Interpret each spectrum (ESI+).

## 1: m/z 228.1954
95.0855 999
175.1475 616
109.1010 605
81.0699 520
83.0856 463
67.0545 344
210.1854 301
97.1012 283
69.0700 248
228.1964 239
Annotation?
The ion is C13H26NO2+. Estimated probability 1.00. Observed at 138 s.
Peaks: 67.0545 = C5H7+ | 69.0700 = C5H9+ | 81.0699 = C6H9+ | 83.0856 = C6H11+ | 95.0855 = C7H11+ | 97.1012 = C7H13+ | 109.1010 = C8H13+ | 175.1475 = C13H19+ (2 H2O + NH3 lost) | 210.1854 = C13H24NO+ (H2O lost) | 228.1964 = C13H26NO2+ precursor

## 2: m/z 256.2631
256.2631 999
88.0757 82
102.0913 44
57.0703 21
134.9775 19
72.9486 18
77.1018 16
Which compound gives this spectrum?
C16H34NO+; most likely C16H33NO as [M+H]+. No structure assigned. Estimated probability 0.95. Observed at 166 s.
Peaks: 57.0703 = C4H9+ | 88.0757 = C4H10NO+ | 102.0913 = C5H12NO+ | 256.2631 = C16H34NO+ precursor
Possible structures for C16H33NO [M+H]+ (probability): Palmitamide, CCCCCCCCCCCCCCCC(N)=O: 0.21 | 4-Dodecylmorpholine, CCCCCCCCCCCCN1CCOCC1: 0.04 | something else: 0.75

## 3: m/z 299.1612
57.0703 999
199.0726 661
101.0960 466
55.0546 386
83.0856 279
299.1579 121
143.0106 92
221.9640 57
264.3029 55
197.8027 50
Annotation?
[M+H]+, C12H27O6P, CCCCOCCOP(=O)(O)OCCOCCCC, Bis(2-butoxyethyl) hydrogen phosphate [level 2]. Observed at 634 s.
Peaks: 55.0546 = C4H7+ | 57.0703 = C4H9+ | 83.0856 = C6H11+ | 101.0960 = C6H13O+ | 143.0106 = C2H8O5P+ | 199.0726 = C6H16O5P+

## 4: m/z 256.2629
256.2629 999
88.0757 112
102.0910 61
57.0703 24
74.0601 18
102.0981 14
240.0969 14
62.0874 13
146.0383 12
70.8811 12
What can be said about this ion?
C16H34NO+; most likely C16H33NO as [M+H]+. No structure assigned. Estimated probability 0.94. Observed at 646 s.
Peaks: 57.0703 = C4H9+ | 74.0601 = C3H8NO+ | 88.0757 = C4H10NO+ | 102.0910 = C5H12NO+ | 256.2629 = C16H34NO+ precursor
Possible structures for C16H33NO [M+H]+ (probability): Palmitamide, CCCCCCCCCCCCCCCC(N)=O: 0.23 | 4-Dodecylmorpholine, CCCCCCCCCCCCN1CCOCC1: 0.04 | something else: 0.73

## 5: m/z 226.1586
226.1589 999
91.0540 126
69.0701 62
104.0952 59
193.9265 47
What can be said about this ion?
The ion is C16H20N+. Estimated probability 0.99. Observed at 646 s.
Peaks: 69.0701 = C5H9+ | 91.0540 = C7H7+ | 226.1589 = C16H20N+ precursor

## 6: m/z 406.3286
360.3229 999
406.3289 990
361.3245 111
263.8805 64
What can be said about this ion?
The ion is C23H45NNaO3+. Estimated probability 0.93. Observed at 651 s.
Peaks: 360.3229 = C22H43NNaO+ (CH2O2 lost) | 406.3289 = C23H45NNaO3+ precursor
Possible structures for C23H45NO3 [M+Na]+ (probability): 11-(dodecanoylamino)undecanoic acid, CCCCCCCCCCCC(=O)NCCCCCCCCCCC(=O)O: 0.11 | Serinolamide A, CCCCCCCCCCCCCC=CCCC(=O)N(C)C(CO)COC: 0.05 | something else: 0.84

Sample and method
Acquired on: Q Exactive
Sample: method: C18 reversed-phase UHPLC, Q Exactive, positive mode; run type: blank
Project: SEED - Rat Cecum
Repository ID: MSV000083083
